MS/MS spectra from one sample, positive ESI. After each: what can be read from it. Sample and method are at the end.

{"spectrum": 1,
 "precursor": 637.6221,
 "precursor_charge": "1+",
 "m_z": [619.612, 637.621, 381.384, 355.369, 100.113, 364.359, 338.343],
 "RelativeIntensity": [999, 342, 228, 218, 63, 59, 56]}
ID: The ion is C40H81N2O3+. Class: Fatty Acyls. RT 606 s.
Peak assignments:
- 100.113 = C6H14N+
- 338.343 = C22H44NO+
- 355.369 = C22H47N2O+
- 364.359 = C24H46NO+
- 381.384 = C24H49N2O+
- 619.612 = C40H79N2O2+ (H2O lost)
- 637.621 = precursor

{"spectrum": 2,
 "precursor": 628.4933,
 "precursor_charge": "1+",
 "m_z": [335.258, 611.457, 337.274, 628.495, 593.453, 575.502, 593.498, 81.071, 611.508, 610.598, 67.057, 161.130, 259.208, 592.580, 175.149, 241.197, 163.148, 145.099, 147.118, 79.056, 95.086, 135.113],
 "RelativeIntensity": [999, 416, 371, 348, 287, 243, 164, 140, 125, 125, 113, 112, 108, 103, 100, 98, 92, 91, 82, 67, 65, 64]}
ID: The ion is C39H66NO5+. Class: Glycerolipids. RT 608 s.
Peak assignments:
- 81.071 = C6H9+
- 95.086 = C7H11+
- 147.118 = C11H15+
- 163.148 = C12H19+
- 175.149 = C13H19+
- 241.197 = C18H25+
- 259.208 = C18H27O+
- 335.258 = C21H35O3+
- 337.274 = C21H37O3+
- 593.453 = C39H61O4+ (H2O + NH3 lost)
- 628.495 = precursor

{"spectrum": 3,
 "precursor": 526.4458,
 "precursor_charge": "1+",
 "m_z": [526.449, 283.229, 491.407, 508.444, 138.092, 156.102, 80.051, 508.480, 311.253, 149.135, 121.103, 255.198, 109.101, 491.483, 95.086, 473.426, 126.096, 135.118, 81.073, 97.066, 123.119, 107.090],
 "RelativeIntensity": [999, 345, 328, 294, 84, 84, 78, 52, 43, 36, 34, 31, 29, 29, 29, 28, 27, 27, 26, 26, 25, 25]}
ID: Best ion formula, uncertain: C31H60NO5+. RT 609 s.
Peak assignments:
- 80.051 = C5H6N+
- 95.086 = C7H11+
- 97.066 = C6H9O+
- 109.101 = C8H13+
- 135.118 = C10H15+
- 138.092 = C8H12NO+
- 156.102 = C8H14NO2+
- 255.198 = C15H27O3+
- 283.229 = C17H31O3+
- 491.407 = C31H55O4+ (H2O + NH3 lost)
- 526.449 = precursor

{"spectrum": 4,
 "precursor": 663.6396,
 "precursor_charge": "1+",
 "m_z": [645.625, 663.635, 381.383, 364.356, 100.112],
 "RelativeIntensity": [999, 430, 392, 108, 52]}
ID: Best ion formula, uncertain: C42H83N2O3+. Class: Fatty Acyls. RT 609 s.
Peak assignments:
- 100.112 = C6H14N+
- 364.356 = C24H46NO+
- 381.383 = C24H49N2O+
- 645.625 = C42H81N2O2+ (H2O lost)
- 663.635 = precursor

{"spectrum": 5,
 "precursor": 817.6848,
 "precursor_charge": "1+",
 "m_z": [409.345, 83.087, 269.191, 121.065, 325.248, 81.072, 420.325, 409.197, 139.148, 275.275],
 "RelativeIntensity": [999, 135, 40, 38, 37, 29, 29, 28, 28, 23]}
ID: The ion is C58H89O2+. Class: Steroids and steroid derivatives. RT 612 s.
Peak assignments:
- 83.087 = C6H11+
- 269.191 = C19H25O+
- 409.345 = C29H45O+

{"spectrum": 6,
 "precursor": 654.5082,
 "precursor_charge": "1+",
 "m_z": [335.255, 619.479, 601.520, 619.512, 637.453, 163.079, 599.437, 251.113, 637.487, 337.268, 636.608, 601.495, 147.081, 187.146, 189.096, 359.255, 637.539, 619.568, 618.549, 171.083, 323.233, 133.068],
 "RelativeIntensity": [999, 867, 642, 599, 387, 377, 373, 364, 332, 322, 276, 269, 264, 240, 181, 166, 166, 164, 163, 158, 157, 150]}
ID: Fragments are those of a diacylglycerol. Mass fits DG 18:3_20:5, C41H64O5, as [M+NH4]+. Chain lengths come from the fragments; sn-positions and double-bond positions are open. RT 614 s.
Peak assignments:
- 147.081 = C10H11O+
- 619.479 = C41H63O4+ (H2O + NH3 lost)
- 637.487 = C41H65O5+ (NH3 lost)

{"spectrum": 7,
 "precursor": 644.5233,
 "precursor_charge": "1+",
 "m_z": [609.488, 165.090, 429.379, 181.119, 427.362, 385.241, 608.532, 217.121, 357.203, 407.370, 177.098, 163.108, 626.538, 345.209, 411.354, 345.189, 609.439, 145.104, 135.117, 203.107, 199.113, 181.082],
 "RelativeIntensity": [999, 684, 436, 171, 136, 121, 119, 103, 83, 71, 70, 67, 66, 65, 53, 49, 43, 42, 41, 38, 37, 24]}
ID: The ion is C40H70NO5+. Class: Prenol lipids. RT 615 s.
Peak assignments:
- 135.117 = C10H15+
- 165.090 = C10H13O2+
- 217.121 = C14H17O2+
- 345.209 = C21H29O4+
- 407.370 = C30H47+
- 427.362 = C29H47O2+
- 609.488 = C40H65O4+ (H2O + NH3 lost)

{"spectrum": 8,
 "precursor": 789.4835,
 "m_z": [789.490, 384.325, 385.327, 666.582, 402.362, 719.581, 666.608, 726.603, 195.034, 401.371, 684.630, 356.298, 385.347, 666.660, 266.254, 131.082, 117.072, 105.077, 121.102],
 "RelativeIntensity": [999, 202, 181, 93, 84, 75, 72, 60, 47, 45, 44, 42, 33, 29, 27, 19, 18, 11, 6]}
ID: No annotation. RT 617 s.

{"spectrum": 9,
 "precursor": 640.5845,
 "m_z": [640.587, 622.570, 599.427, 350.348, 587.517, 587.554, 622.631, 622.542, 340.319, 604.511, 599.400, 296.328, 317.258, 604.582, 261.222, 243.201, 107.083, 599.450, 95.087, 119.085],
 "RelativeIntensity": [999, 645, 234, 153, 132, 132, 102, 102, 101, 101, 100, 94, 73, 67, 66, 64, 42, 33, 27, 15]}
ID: Unassigned. RT 618 s.

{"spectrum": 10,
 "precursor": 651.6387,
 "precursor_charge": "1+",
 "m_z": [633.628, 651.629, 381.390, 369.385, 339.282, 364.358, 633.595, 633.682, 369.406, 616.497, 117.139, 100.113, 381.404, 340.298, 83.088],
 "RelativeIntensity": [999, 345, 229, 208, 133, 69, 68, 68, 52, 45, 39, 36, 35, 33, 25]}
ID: Likely formula C41H82N2O3 ([M+H]+, ion C41H83N2O3+). RT 618 s.
Peak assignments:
- 364.358 = C24H46NO+
- 369.385 = C23H49N2O+
- 369.406 = C25H53O+
- 633.628 = C41H81N2O2+ (H2O lost)

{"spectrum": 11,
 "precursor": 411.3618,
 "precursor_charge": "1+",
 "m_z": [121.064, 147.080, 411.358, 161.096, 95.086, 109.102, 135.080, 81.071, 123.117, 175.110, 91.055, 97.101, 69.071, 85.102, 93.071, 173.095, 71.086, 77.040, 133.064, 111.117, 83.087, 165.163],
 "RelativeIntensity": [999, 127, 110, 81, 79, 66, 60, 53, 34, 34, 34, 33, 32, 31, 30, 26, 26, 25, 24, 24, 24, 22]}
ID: The ion is C29H47O+. RT 621 s.
Peak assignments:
- 81.071 = C6H9+
- 95.086 = C7H11+
- 109.102 = C8H13+
- 121.064 = C8H9O+
- 135.080 = C9H11O+
- 147.080 = C10H11O+
- 161.096 = C11H13O+
Candidates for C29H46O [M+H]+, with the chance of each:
- 40% stigmast-1,4-dien-3-one, CCC(CCC(C)C1CCC2C3CCC4=CC(=O)C=CC4(C)C3CCC12C)C(C)C
- 4% 5DFB5B8A-B23B-476A-A16D-E3081D5A7195, CCC(CCC(C)C1CCC2C3CCC4=CC=CC(=O)C4(C)C3CCC12C)C(C)C
- 56% not listed

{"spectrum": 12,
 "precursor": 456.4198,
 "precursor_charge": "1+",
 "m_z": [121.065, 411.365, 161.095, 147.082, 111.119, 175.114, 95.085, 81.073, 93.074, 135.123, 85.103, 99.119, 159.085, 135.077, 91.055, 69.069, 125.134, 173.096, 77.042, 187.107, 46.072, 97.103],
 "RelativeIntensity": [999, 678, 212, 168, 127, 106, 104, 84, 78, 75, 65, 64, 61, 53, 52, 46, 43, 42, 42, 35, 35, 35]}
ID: The ion is C31H54NO+. RT 621 s.
Peak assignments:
- 69.069 = C5H9+
- 91.055 = C7H7+
- 95.085 = C7H11+
- 111.119 = C8H15+
- 121.065 = C8H9O+
- 125.134 = C9H17+
- 147.082 = C10H11O+
- 173.096 = C12H13O+
- 175.114 = C12H15O+
- 411.365 = C29H47O+ (C2H7N lost)

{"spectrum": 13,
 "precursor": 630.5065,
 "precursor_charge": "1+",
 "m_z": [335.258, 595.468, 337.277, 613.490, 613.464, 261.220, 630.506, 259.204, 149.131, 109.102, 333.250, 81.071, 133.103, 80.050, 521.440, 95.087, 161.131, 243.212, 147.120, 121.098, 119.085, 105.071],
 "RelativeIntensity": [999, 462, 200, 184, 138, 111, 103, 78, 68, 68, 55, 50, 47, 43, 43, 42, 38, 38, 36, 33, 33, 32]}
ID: DG 18:3_18:3, C39H64O5, [M+NH4]+; diacylglycerol by its class-specific fragments. Chain lengths come from the fragments; sn-positions and double-bond positions are open. RT 621 s.
Peak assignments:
- 80.050 = C5H6N+
- 81.071 = C6H9+
- 95.087 = C7H11+
- 109.102 = C8H13+
- 133.103 = C10H13+
- 149.131 = C11H17+
- 259.204 = C18H27O+
- 261.220 = C18H29O+
- 335.258 = C21H35O3+
- 521.440 = C36H57O2+
- 595.468 = C39H63O4+ (H2O + NH3 lost)
- 613.490 = C39H65O5+ (NH3 lost)
- 630.506 = precursor

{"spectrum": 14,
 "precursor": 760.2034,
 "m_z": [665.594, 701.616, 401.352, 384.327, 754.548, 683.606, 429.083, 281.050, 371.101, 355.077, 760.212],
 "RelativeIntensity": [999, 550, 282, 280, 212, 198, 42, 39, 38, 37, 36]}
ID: Not annotated. RT 623 s.

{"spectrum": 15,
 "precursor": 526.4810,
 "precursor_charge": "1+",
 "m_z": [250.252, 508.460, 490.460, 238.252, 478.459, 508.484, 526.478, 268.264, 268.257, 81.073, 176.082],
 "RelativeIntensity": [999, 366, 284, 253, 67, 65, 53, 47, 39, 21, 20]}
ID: The ion is C32H64NO4+. RT 625 s.
Peak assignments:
- 238.252 = C16H32N+
- 250.252 = C17H32N+
- 268.264 = C17H34NO+
- 478.459 = C31H60NO2+ (CH4O2 lost)
- 490.460 = C32H60NO2+ (2 H2O lost)

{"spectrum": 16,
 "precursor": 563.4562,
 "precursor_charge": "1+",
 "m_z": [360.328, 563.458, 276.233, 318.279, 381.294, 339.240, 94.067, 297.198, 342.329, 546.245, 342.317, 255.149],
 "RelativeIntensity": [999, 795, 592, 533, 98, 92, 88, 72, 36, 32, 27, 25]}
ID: Likely formula C37H58N2O2 ([M+H]+, ion C37H59N2O2+). Class: Benzene and substituted derivatives. RT 636 s.
Peak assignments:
- 94.067 = C6H8N+
- 276.233 = C18H30NO+
- 297.198 = C19H25N2O+
- 318.279 = C21H36NO+
- 360.328 = C24H42NO+
- 381.294 = C25H37N2O+
- 563.458 = precursor
Candidates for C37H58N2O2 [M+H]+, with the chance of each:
- 15% CCCCCCCCCCCC(=O)N(C(=O)Nc1c(C(C)C)cccc1C(C)C)c1c(C(C)C)cccc1C(C)C (in silico)
- 85% not listed

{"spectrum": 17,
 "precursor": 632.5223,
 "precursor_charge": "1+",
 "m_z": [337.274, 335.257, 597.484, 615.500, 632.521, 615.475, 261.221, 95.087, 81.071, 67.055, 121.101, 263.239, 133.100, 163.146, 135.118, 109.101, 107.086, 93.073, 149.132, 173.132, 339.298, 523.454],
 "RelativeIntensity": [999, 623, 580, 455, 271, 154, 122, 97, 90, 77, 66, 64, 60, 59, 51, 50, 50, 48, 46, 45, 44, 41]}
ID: Likely formula C39H66O5 ([M+NH4]+, ion C39H70NO5+). RT 641 s.
Peak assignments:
- 67.055 = C5H7+
- 81.071 = C6H9+
- 95.087 = C7H11+
- 107.086 = C8H11+
- 109.101 = C8H13+
- 121.101 = C9H13+
- 135.118 = C10H15+
- 149.132 = C11H17+
- 173.132 = C13H17+
- 261.221 = C18H29O+
- 263.239 = C18H31O+
- 335.257 = C21H35O3+
- 337.274 = C21H37O3+
- 523.454 = C36H59O2+
- 597.484 = C39H65O4+ (H2O + NH3 lost)
- 615.500 = C39H67O5+ (NH3 lost)
- 632.521 = precursor

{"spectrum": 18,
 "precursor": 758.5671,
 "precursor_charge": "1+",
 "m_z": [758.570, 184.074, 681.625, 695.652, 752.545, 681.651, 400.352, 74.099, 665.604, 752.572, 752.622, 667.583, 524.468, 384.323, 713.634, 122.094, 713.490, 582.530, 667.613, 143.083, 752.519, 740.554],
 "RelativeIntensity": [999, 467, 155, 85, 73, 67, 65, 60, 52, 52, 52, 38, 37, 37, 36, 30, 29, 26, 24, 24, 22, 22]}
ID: Level 3: PC 34:2 | C42H80NO8P | [M+H]+. RT 641 s.
Peak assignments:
- 184.074 = C5H15NO4P+
- 524.468 = C32H62NO4+
- 665.604 = C42H81O5+ (NO3P lost)
- 740.554 = C42H79NO7P+ (H2O lost)
- 758.570 = precursor

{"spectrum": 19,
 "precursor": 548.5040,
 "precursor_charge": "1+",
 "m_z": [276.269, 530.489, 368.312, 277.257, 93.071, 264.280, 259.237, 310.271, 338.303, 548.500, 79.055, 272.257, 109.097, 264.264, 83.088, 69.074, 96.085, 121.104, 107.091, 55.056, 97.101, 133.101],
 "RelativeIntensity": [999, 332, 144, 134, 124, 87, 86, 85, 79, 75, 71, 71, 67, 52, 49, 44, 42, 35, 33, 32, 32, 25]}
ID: The ion is C35H66NO3+. RT 657 s.
Peak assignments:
- 79.055 = C6H7+
- 93.071 = C7H9+
- 272.257 = C16H34NO2+
- 276.269 = C19H34N+
- 338.303 = C21H40NO2+
- 530.489 = C35H64NO2+ (H2O lost)
- 548.500 = precursor

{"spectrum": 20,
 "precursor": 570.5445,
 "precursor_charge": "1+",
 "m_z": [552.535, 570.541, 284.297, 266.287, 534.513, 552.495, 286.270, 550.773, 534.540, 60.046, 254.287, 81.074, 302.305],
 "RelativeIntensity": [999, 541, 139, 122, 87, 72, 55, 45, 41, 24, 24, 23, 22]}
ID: Lipid Cer 35:0;O3 (C35H71NO4, [M+H]+); chains and positions are not fixed. RT 659 s.
Peak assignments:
- 266.287 = C18H36N+
- 284.297 = C18H38NO+
- 552.535 = C35H70NO3+ (H2O lost)
- 570.541 = precursor

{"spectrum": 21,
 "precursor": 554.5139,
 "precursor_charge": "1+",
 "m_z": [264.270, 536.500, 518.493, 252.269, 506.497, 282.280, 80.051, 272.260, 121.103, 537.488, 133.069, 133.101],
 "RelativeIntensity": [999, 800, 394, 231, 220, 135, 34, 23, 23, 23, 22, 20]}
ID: Likely formula C34H67NO4 ([M+H]+, ion C34H68NO4+). Class: Organooxygen compounds. RT 666 s.
Peak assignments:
- 252.269 = C17H34N+
- 264.270 = C18H34N+
- 282.280 = C18H36NO+
- 506.497 = C33H64NO2+ (CH4O2 lost)
- 518.493 = C34H64NO2+ (2 H2O lost)
- 536.500 = C34H66NO3+ (H2O lost)

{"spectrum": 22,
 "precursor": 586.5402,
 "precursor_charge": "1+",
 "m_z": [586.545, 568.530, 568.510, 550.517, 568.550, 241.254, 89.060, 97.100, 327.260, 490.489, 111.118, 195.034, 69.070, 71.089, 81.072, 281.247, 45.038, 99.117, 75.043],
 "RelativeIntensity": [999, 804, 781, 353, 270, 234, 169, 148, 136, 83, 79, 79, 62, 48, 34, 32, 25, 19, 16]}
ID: Best ion formula, uncertain: C35H72NO5+. RT 666 s.
Peak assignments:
- 69.070 = C5H9+
- 97.100 = C7H13+
- 111.118 = C8H15+
- 241.254 = C16H33O+
- 550.517 = C35H68NO3+ (2 H2O lost)
- 568.530 = C35H70NO4+ (H2O lost)
- 586.545 = precursor

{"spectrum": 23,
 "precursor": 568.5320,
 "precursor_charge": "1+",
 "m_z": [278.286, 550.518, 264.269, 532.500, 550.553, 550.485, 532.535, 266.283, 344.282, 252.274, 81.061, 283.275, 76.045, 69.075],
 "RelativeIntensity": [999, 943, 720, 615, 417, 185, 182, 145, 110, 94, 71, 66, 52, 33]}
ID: Lipid Cer 35:1;O3 (C35H69NO4, [M+H]+); chains and positions are not fixed. RT 671 s.
Peak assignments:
- 264.269 = C18H34N+
- 266.283 = C18H36N+
- 278.286 = C19H36N+
- 344.282 = C19H38NO4+
- 550.518 = C35H68NO3+ (H2O lost)

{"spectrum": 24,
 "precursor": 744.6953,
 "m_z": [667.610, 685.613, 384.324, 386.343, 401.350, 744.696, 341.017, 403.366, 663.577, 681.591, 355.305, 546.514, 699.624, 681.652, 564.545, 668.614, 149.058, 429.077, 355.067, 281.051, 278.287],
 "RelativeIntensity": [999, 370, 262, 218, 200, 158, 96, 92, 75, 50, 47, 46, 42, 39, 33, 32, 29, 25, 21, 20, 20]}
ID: Unknown. RT 672 s.

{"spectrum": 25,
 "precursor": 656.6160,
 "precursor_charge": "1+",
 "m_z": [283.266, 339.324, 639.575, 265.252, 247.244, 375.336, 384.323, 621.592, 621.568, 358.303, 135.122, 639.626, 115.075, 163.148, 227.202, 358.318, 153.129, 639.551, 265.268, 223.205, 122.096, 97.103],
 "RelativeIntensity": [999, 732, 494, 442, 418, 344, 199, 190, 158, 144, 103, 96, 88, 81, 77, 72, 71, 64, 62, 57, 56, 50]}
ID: The ion is C40H82NO5+. RT 672 s.
Peak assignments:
- 115.075 = C6H11O2+
- 153.129 = C10H17O+
- 163.148 = C12H19+
- 223.205 = C15H27O+
- 227.202 = C14H27O2+
- 247.244 = C18H31+
- 265.252 = C18H33O+
- 283.266 = C18H35O2+
- 339.324 = C22H43O2+

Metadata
Source given for the study: unidentified soil organisms
MS platform: TripleTOF 5600
Sample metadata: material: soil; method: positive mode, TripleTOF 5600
Dataset: Nitrogen deposition soil samples
Repository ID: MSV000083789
